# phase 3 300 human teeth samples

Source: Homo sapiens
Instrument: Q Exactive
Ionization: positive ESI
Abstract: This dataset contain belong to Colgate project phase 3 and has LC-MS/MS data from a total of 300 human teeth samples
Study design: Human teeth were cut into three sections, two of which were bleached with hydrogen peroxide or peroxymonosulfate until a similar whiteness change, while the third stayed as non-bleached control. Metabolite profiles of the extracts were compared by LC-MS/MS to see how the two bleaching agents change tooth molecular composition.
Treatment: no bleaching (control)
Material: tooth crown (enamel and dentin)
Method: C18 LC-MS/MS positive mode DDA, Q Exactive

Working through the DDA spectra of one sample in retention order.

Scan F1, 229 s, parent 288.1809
57.0341 : 0.32 "C3H5O+" | 93.0702 : 0.27 "C7H9+" | 97.0651 : 0.71 "C6H9O+" | 99.0443 : 1.00 "C5H7O2+" | 101.0599 : 0.38 "C5H9O2+" | 111.0807 : 0.69 "C7H11O+" | 113.0600 : 0.52 "C6H9O2+" | 123.0808 : 0.75 | 137.0963 : 0.43 "C9H13O+" | 193.1227 : 0.27 "C12H17O2+ (C2H9NO3 lost)"
Composition C14H26NO5+; not identified further. Estimated probability 0.96.

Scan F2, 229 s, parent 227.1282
109.0651 : 0.44 "C7H9O+" | 113.0600 : 0.15 "C6H9O2+" | 121.1015 : 0.40 "C9H13+" | 123.0808 : 1.00 | 135.0810 : 0.16 "C9H11O+ (C3H8O3 lost)" | 149.0965 : 0.35 "C10H13O+ (C2H6O3 lost)" | 163.1123 : 0.21 "C11H15O+ (CH2O2 + H2O lost)" | 169.0863 : 0.45 "C9H13O3+ (C3H6O lost)" | 191.1074 : 0.19 "C12H15O2+ (2 H2O lost)" | 209.1544 : 0.15
Composition C12H19O4+; not identified further. Estimated probability 1.00.

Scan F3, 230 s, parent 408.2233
57.0341 : 0.22 "C3H5O+" | 59.0497 : 0.23 "C3H7O+" | 95.0857 : 0.25 "C7H11+" | 97.0651 : 1.00 "C6H9O+" | 99.0443 : 0.34 "C5H7O2+" | 101.0600 : 0.41 "C5H9O2+" | 109.0651 : 0.26 "C7H9O+" | 113.0599 : 0.30 "C6H9O2+" | 115.0757 : 0.27 "C6H11O2+" | 123.0807 : 0.21
C18H34NO9+; most likely C18H30O9 as [M+NH4]+. No structure assigned. Estimated probability 0.98.

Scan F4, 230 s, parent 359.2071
95.0857 : 0.40 "C7H11+" | 97.0650 : 1.00 "C6H9O+" | 99.0443 : 0.61 "C5H7O2+" | 101.0600 : 0.37 "C5H9O2+" | 109.0649 : 0.27 "C7H9O+" | 115.0758 : 0.39 "C6H11O2+" | 121.1014 : 0.23 "C9H13+" | 123.0807 : 0.50 | 137.0967 : 0.33 "C9H13O+" | 163.0758 : 0.69 "C10H11O2+"
Composition C18H31O7+; not identified further. Estimated probability 0.90.

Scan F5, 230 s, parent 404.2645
95.0857 : 0.31 "C7H11+" | 97.0650 : 1.00 "C6H9O+" | 99.0442 : 0.75 "C5H7O2+" | 101.0600 : 0.41 "C5H9O2+" | 111.0808 : 0.32 "C7H11O+" | 113.0599 : 0.31 "C6H9O2+" | 115.0757 : 0.34 "C6H11O2+" | 123.0810 : 0.66 | 137.0964 : 0.29 "C9H13O+" | 169.0864 : 0.32 "C9H13O3+"
C20H38NO7+; most likely C20H34O7 as [M+NH4]+. No structure assigned. Estimated probability 0.95.

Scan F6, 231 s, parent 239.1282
59.0497 : 0.06 "C3H7O+" | 105.0338 : 1.00 "C7H5O+" | 106.0372 : 0.04 | 123.0808 : 0.13 | 163.0757 : 0.82 "C10H11O2+ (C3H8O2 lost)" | 164.0792 : 0.04
C13H19O4+; most likely C13H18O4 as [M+H]+. No structure assigned. Estimated probability 0.97.
Chance of each structure for C13H18O4 [M+H]+: 14% 2-[2-(2-methoxyethoxy)ethoxy]-1-phenylethanone, COCCOCCOCC(=O)c1ccccc1; 9% 1-(2-hydroxypropoxy)propan-2-yl benzoate, CC(O)COCC(C)OC(=O)c1ccccc1; 77% none of these

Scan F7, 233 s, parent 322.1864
55.0548 : 0.50 "C4H7+" | 57.0341 : 0.94 "C3H5O+" | 69.0340 : 0.53 "C4H5O+" | 83.0495 : 0.38 "C5H7O+" | 85.0651 : 0.35 "C5H9O+" | 95.0858 : 0.58 "C7H11+" | 97.0651 : 0.57 "C6H9O+" | 99.0443 : 1.00 "C5H7O2+" | 111.0808 : 0.81 "C7H11O+" | 113.0601 : 0.43 "C6H9O2+"
C14H28NO7+; most likely C14H24O7 as [M+NH4]+. No structure assigned. Estimated probability 0.97.
Chance of each structure for C14H24O7 [M+NH4]+: 7% OCC(COCC1CO1)(COCC1CO1)COCC1CO1; 3% 1,2,4-tris(oxiran-2-ylmethoxy)pentan-3-ol, CC(OCC1CO1)C(O)C(COCC1CO1)OCC1CO1; 90% none of these

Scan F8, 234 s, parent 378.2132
74.0968 : 0.64 | 97.0651 : 1.00 "C6H9O+" | 99.0443 : 0.70 "C5H7O2+" | 101.0599 : 0.30 "C5H9O2+" | 109.0652 : 0.43 "C7H9O+" | 111.0808 : 0.36 "C7H11O+" | 113.0600 : 0.32 "C6H9O2+" | 115.0755 : 0.28 "C6H11O2+" | 123.0807 : 0.48 | 215.1284 : 0.29 "C11H19O4+"
Composition C17H32NO8+; not identified further. Estimated probability 0.91.

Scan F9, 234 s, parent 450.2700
59.0497 : 0.20 "C3H7O+" | 95.0857 : 0.26 "C7H11+" | 97.0650 : 1.00 "C6H9O+" | 99.0443 : 0.71 "C5H7O2+" | 101.0599 : 0.29 "C5H9O2+" | 109.0651 : 0.45 "C7H9O+" | 113.0600 : 0.29 "C6H9O2+" | 115.0757 : 0.26 "C6H11O2+" | 123.0808 : 0.47 | 169.0863 : 0.57 "C9H13O3+"
C21H40NO9+; most likely C21H36O9 as [M+NH4]+. No structure assigned. Estimated probability 0.96.

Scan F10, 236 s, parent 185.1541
69.0704 : 0.13 "C5H9+" | 81.0702 : 0.14 "C6H9+" | 83.0859 : 0.13 "C6H11+" | 85.0651 : 0.23 "C5H9O+" | 107.0857 : 0.15 "C8H11+ (C3H10O2 lost)" | 109.1015 : 0.20 "C8H13+ (C3H8O2 lost)" | 123.1172 : 1.00 "C9H15+ (C2H6O2 lost)" | 124.1206 : 0.26 | 149.1331 : 0.12 "C11H17+ (2 H2O lost)" | 167.1433 : 0.16 "C11H19O+ (H2O lost)"
C11H21O2+; most likely C11H20O2 as [M+H]+. No structure assigned. Estimated probability 0.96.

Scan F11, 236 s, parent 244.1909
81.0702 : 0.14 "C6H9+" | 83.0858 : 0.10 "C6H11+" | 95.0859 : 0.10 "C7H11+" | 121.1017 : 0.11 "C9H13+" | 163.1484 : 0.26 "C12H19+ (CH7NO3 lost)" | 180.1751 : 0.55 "C12H22N+ (CH2O2 + H2O lost)" | 181.1591 : 0.12 "C12H21O+ (CH5NO2 lost)" | 198.1858 : 0.10 "C12H24NO+ (CH2O2 lost)" | 208.1702 : 0.18 "C13H22NO+ (2 H2O lost)" | 226.1806 : 1.00 "C13H24NO2+ (H2O lost)"
C13H26NO3+; most likely C13H25NO3 as [M+H]+. No structure assigned. Estimated probability 0.98.
Chance of each structure for C13H25NO3 [M+H]+: 21% 13-amino-13-oxotridecanoic acid, NC(=O)CCCCCCCCCCCC(=O)O (in silico); 79% none of these

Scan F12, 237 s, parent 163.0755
105.0338 : 1.00 "C7H5O+ (C3H6O lost)" | 106.0372 : 0.14 | 163.0757 : 0.33 "precursor"
Composition C10H11O2+; not identified further. Possibly formed in the source. Estimated probability 1.00.

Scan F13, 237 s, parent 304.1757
55.0547 : 0.16 "C4H7+" | 67.0547 : 0.17 "C5H7+" | 95.0859 : 0.19 "C7H11+" | 97.0651 : 1.00 "C6H9O+" | 99.0443 : 0.39 "C5H7O2+" | 101.0598 : 0.41 "C5H9O2+" | 111.0808 : 0.29 "C7H11O+" | 113.0600 : 0.83 "C6H9O2+" | 123.0807 : 0.36 | 169.0856 : 0.17 "C9H13O3+"
Composition C14H26NO6+; not identified further. Estimated probability 0.93.

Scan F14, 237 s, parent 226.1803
81.0701 : 0.25 "C6H9+" | 83.0858 : 0.27 "C6H11+" | 95.0857 : 0.31 "C7H11+" | 107.0858 : 0.29 "C8H11+" | 121.1012 : 0.30 "C9H13+" | 123.0809 : 0.28 | 149.1328 : 1.00 "C11H17+ (C2H7NO2 lost)" | 163.1483 : 0.46 "C12H19+ (CH5NO2 lost)" | 180.1753 : 0.82 "C12H22N+ (CH2O2 lost)" | 226.1803 : 0.55 "precursor"
Composition C13H24NO2+; not identified further. Estimated probability 0.98.

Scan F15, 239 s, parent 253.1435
95.0857 : 0.19 "C7H11+" | 99.0807 : 0.51 "C6H11O+" | 107.0858 : 0.17 "C8H11+" | 113.0599 : 0.75 "C6H9O2+" | 115.0757 : 0.09 "C6H11O2+" | 121.1017 : 0.10 "C9H13+" | 123.0807 : 1.00 | 137.0964 : 0.09 "C9H13O+" | 141.0916 : 0.61 "C8H13O2+" | 175.1121 : 0.12 "C12H15O+ (C2H6O3 lost)"
Composition C14H21O4+; not identified further. Estimated probability 0.99.

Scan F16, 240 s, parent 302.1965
95.0858 : 0.19 "C7H11+" | 97.0650 : 0.53 "C6H9O+" | 99.0443 : 1.00 "C5H7O2+" | 99.0807 : 0.15 "C6H11O+" | 101.0599 : 0.23 "C5H9O2+" | 113.0600 : 0.24 "C6H9O2+" | 123.0812 : 0.19 | 125.0965 : 0.13 "C8H13O+" | 127.0760 : 0.24 "C7H11O2+" | 261.1109 : 0.14
C15H28NO5+; most likely C15H24O5 as [M+NH4]+. No structure assigned. Estimated probability 0.97.

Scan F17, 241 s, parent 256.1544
59.0497 : 0.56 "C3H7O+" | 105.0338 : 0.38 "C7H5O+" | 163.0757 : 1.00 "C10H11O2+ (C3H11NO2 lost)" | 164.0793 : 0.06
Composition C13H22NO4+; not identified further. Estimated probability 1.00.

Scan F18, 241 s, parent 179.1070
85.0287 : 0.32 "C4H5O2+ (C7H10 lost)" | 97.1013 : 0.15 "C7H13+ (C4H2O2 lost)" | 105.0337 : 0.06 "C7H5O+ (C4H10O lost)" | 111.9686 : 0.09 | 121.1014 : 0.15 "C9H13+ (C2H2O2 lost)" | 123.0442 : 0.05 "C7H7O2+ (C4H8 lost)" | 123.0808 : 1.00 | 138.1003 : 0.05 | 139.0761 : 0.12 "C8H11O2+ (C3H4 lost)"
Composition C11H15O2+; not identified further. Estimated probability 1.00.

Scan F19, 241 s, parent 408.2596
57.0340 : 0.25 "C3H5O+" | 59.0496 : 0.24 "C3H7O+" | 95.0857 : 0.22 "C7H11+" | 97.0650 : 1.00 "C6H9O+" | 99.0443 : 0.56 "C5H7O2+" | 101.0600 : 0.40 "C5H9O2+" | 111.0807 : 0.26 "C7H11O+" | 113.0600 : 0.43 "C6H9O2+" | 115.0756 : 0.24 "C6H11O2+" | 123.0808 : 0.30
C19H38NO8+; most likely C19H34O8 as [M+NH4]+. No structure assigned. Estimated probability 0.96.

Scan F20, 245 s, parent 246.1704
101.0600 : 0.45 "C5H9O2+" | 109.0652 : 0.94 "C7H9O+" | 123.0808 : 0.31 | 124.0876 : 0.63 | 137.0964 : 0.28 "C9H13O+" | 151.1124 : 0.32 "C10H15O+ (C2H9NO3 lost)" | 155.1073 : 0.31 "C9H15O2+ (C3H9NO2 lost)" | 169.0864 : 1.00 "C9H13O3+ (C3H11NO lost)" | 193.1230 : 0.44 "C12H17O2+ (2 H2O + NH3 lost)" | 211.1333 : 0.26 "C12H19O3+ (H2O + NH3 lost)"
C12H24NO4+; most likely C12H20O4 as [M+NH4]+. No structure assigned. Estimated probability 0.95.

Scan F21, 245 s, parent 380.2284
55.0549 : 0.19 "C4H7+" | 57.0341 : 0.20 "C3H5O+" | 59.0497 : 0.23 "C3H7O+" | 95.0858 : 0.25 "C7H11+" | 97.0650 : 1.00 "C6H9O+" | 99.0443 : 0.65 "C5H7O2+" | 101.0600 : 0.38 "C5H9O2+" | 113.0601 : 0.52 "C6H9O2+" | 115.0758 : 0.27 "C6H11O2+" | 123.0809 : 0.32
C17H34NO8+; most likely C17H30O8 as [M+NH4]+. No structure assigned. Estimated probability 0.96.

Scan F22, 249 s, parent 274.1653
85.0650 : 0.25 "C5H9O+" | 95.0857 : 0.24 "C7H11+" | 97.0650 : 0.36 "C6H9O+" | 99.0806 : 0.67 "C6H11O+" | 101.0599 : 0.36 "C5H9O2+" | 113.0599 : 0.47 "C6H9O2+" | 121.1016 : 1.00 "C9H13+" | 123.0808 : 0.28 | 193.1229 : 0.32 "C12H17O2+ (CH7NO3 lost)" | 228.1264 : 0.29
C13H24NO5+; most likely C13H20O5 as [M+NH4]+. No structure assigned. Estimated probability 0.99.

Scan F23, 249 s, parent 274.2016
85.0652 : 0.23 "C5H9O+" | 95.0858 : 0.30 "C7H11+" | 97.0650 : 0.25 "C6H9O+" | 99.0806 : 0.72 "C6H11O+" | 101.0599 : 0.35 "C5H9O2+" | 113.0601 : 0.35 "C6H9O2+" | 121.1015 : 1.00 "C9H13+" | 123.0808 : 0.22 | 193.1233 : 0.29 "C12H17O2+ (C2H11NO2 lost)" | 228.1264 : 0.25
C14H28NO4+; most likely C14H24O4 as [M+NH4]+. No structure assigned. Estimated probability 0.90.

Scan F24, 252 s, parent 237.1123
57.0341 : 0.23 "C3H5O+" | 69.0703 : 0.19 "C5H9+" | 75.0444 : 0.09 "C3H7O2+" | 87.0806 : 0.10 "C5H11O+" | 97.0650 : 0.69 "C6H9O+" | 105.0337 : 0.62 "C7H5O+" | 115.0757 : 1.00 "C6H11O2+" | 137.0964 : 0.07 "C9H13O+" | 163.0756 : 0.37 "C10H11O2+ (C3H6O2 lost)" | 179.1075 : 0.12 "C11H15O2+ (C2H2O2 lost)"
C13H17O4+; most likely C13H16O4 as [M+H]+. No structure assigned. Estimated probability 0.93.

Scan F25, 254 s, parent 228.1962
69.0703 : 0.25 "C5H9+" | 81.0702 : 0.47 "C6H9+" | 83.0857 : 0.41 "C6H11+" | 95.0857 : 1.00 "C7H11+" | 97.1013 : 0.33 "C7H13+" | 109.0653 : 0.39 "C7H9O+" | 109.1015 : 0.75 "C8H13+" | 119.0859 : 0.26 "C9H11+" | 123.0808 : 0.39 | 175.1488 : 0.55 "C13H19+ (2 H2O + NH3 lost)"
Composition C13H26NO2+; not identified further. Estimated probability 1.00.

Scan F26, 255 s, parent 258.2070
83.0858 : 0.33 "C6H11+" | 107.0858 : 0.38 "C8H11+" | 109.1015 : 0.28 "C8H13+" | 113.0600 : 0.35 "C6H9O2+" | 119.0860 : 0.27 "C9H11+" | 121.1014 : 0.37 "C9H13+" | 123.1172 : 1.00 "C9H15+" | 147.1174 : 0.35 "C11H15+" | 163.1481 : 0.31 "C12H19+ (C2H9NO3 lost)" | 240.1955 : 0.36 "C14H26NO2+ (H2O lost)"
Composition C14H28NO3+; not identified further. Estimated probability 1.00.

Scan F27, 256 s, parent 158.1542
57.0704 : 0.06 "C4H9+" | 102.0916 : 0.32 "C5H12NO+ (C4H8 lost)" | 103.0949 : 0.03 | 158.1543 : 1.00 "precursor"
C9H20NO+; most likely C9H19NO as [M+H]+. No structure assigned. Estimated probability 0.98.

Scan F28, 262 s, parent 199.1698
69.0703 : 0.40 "C5H9+" | 81.0701 : 0.26 "C6H9+" | 95.0856 : 0.36 "C7H11+" | 107.0858 : 0.44 "C8H11+ (C4H12O2 lost)" | 121.1015 : 0.73 "C9H13+ (C3H10O2 lost)" | 123.0807 : 0.37 | 123.1173 : 1.00 "C9H15+ (C3H8O2 lost)" | 128.9511 : 0.20 | 139.1124 : 0.27 "C9H15O+ (C3H8O lost)" | 163.1489 : 0.43 "C12H19+ (2 H2O lost)"
C12H23O2+; most likely C12H22O2 as [M+H]+. No structure assigned. Estimated probability 1.00.

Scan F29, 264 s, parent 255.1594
95.0858 : 0.11 "C7H11+" | 97.0651 : 0.08 "C6H9O+" | 109.1015 : 0.20 "C8H13+" | 121.1015 : 0.09 "C9H13+" | 123.0808 : 0.15 | 137.0966 : 0.15 "C9H13O+" | 139.0761 : 0.17 "C8H11O2+" | 149.1329 : 0.15 "C11H17+" | 151.1483 : 0.12 "C11H19+" | 195.1386 : 1.00 "C12H19O2+ (C2H4O2 lost)"
Composition C14H23O4+; not identified further. Estimated probability 0.99.

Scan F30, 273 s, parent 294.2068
123.0808 : 0.04 | 165.0788 : 1.00 "C9H11NO2+•" | 166.0823 : 0.06 | 171.1382 : 0.11 "C10H19O2+" | 277.2040 : 0.28 "C17H27NO2+•"
C17H28NO3+; most likely C17H27NO3 as [M+H]+. No structure assigned. Estimated probability 0.87.

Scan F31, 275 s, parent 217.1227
83.0494 : 0.10 "C5H7O+" | 111.0444 : 1.00 "C6H7O2+" | 123.0808 : 0.08 | 157.1014 : 0.46 "C12H13+ (C2H4O2 lost)" | 171.1171 : 0.58 "C13H15+ (CH2O2 lost)" | 173.1325 : 0.08 "C13H17+ (CO2 lost)" | 175.1126 : 0.14 "C12H15O+ (C2H2O lost)" | 189.1280 : 0.34 "C13H17O+ (CO lost)" | 199.1123 : 0.22 "C14H15O+ (H2O lost)" | 217.1229 : 0.28 "precursor"
Composition C14H17O2+; not identified further. Estimated probability 1.00.

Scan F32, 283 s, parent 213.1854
69.0703 : 0.26 "C5H9+" | 81.0702 : 0.21 "C6H9+" | 95.0857 : 0.38 "C7H11+" | 107.0859 : 0.47 "C8H11+" | 109.1015 : 0.29 "C8H13+" | 121.1016 : 0.60 | 123.1172 : 0.66 "C9H15+ (C4H10O2 lost)" | 135.1174 : 0.42 "C10H15+ (C3H10O2 lost)" | 137.1331 : 1.00 "C10H17+ (C3H8O2 lost)" | 177.1647 : 0.49 "C13H21+ (2 H2O lost)"
C13H25O2+; most likely C13H24O2 as [M+H]+. No structure assigned. Estimated probability 0.98.

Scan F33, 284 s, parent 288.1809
57.0704 : 0.19 "C4H9+" | 71.0859 : 0.15 "C5H11+" | 88.0760 : 0.29 | 97.0650 : 0.27 "C6H9O+" | 99.0443 : 0.45 "C5H7O2+" | 106.0865 : 1.00 | 111.0807 : 0.16 "C7H11O+" | 113.0603 : 0.25 "C6H9O2+" | 123.0807 : 0.23 | 179.1068 : 0.13 "C11H15O2+"
Composition C14H26NO5+; not identified further. Estimated probability 1.00.

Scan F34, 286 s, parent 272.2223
107.0858 : 0.20 "C8H11+" | 109.1015 : 0.40 "C8H13+" | 111.0443 : 0.18 "C6H7O2+" | 113.0598 : 0.17 "C6H9O2+" | 167.1071 : 0.21 | 177.1642 : 0.18 "C13H21+ (C2H9NO3 lost)" | 191.1799 : 0.68 "C14H23+ (CH7NO3 lost)" | 219.1748 : 0.40 "C15H23O+ (2 H2O + NH3 lost)" | 237.1854 : 1.00 "C15H25O2+ (H2O + NH3 lost)" | 254.2482 : 0.55
C15H30NO3+; most likely C15H26O3 as [M+NH4]+. No structure assigned. Estimated probability 0.96.

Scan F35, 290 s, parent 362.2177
55.0548 : 0.21 "C4H7+" | 57.0340 : 0.21 "C3H5O+" | 59.0497 : 0.22 "C3H7O+" | 69.0704 : 0.26 "C5H9+" | 97.0650 : 0.86 "C6H9O+" | 99.0443 : 1.00 "C5H7O2+" | 101.0600 : 0.40 "C5H9O2+" | 111.0808 : 0.25 "C7H11O+" | 113.0600 : 0.38 "C6H9O2+" | 123.0809 : 0.28
C17H32NO7+; most likely C17H28O7 as [M+NH4]+. No structure assigned. Estimated probability 0.93.

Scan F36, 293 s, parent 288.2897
57.0704 : 0.05 "C4H9+" | 71.0859 : 0.04 "C5H11+" | 88.0759 : 0.17 | 101.0599 : 0.05 "C5H9O2+" | 106.0865 : 0.34 | 127.0756 : 0.06 | 167.1074 : 0.05 | 169.0863 : 0.20 | 227.1282 : 0.05 | 288.2901 : 1.00 "precursor"
Composition C17H38NO2+; not identified further. Estimated probability 1.00.

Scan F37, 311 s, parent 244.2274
69.0703 : 0.33 "C5H9+" | 95.0856 : 0.38 "C7H11+" | 109.1015 : 0.36 "C8H13+" | 121.1015 : 0.36 "C9H13+" | 123.1171 : 0.72 "C9H15+" | 135.1172 : 0.37 | 149.1329 : 0.31 "C11H17+ (C3H13NO2 lost)" | 151.1485 : 0.69 "C11H19+ (C3H11NO2 lost)" | 191.1799 : 1.00 "C14H23+ (2 H2O + NH3 lost)" | 227.2010 : 0.39 "C14H27O2+ (NH3 lost)"
Composition C14H30NO2+; not identified further. Estimated probability 1.00.

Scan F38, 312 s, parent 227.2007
69.0703 : 0.69 "C5H9+" | 83.0857 : 0.35 "C6H11+" | 95.0857 : 0.72 "C7H11+" | 107.0858 : 0.42 "C8H11+" | 109.1015 : 0.70 "C8H13+" | 121.1015 : 0.59 "C9H13+" | 123.1171 : 1.00 "C9H15+" | 135.1171 : 0.41 | 151.1484 : 0.89 "C11H19+ (C3H8O2 lost)" | 191.1801 : 0.45 "C14H23+ (2 H2O lost)"
Composition C14H27O2+; not identified further. Estimated probability 1.00.
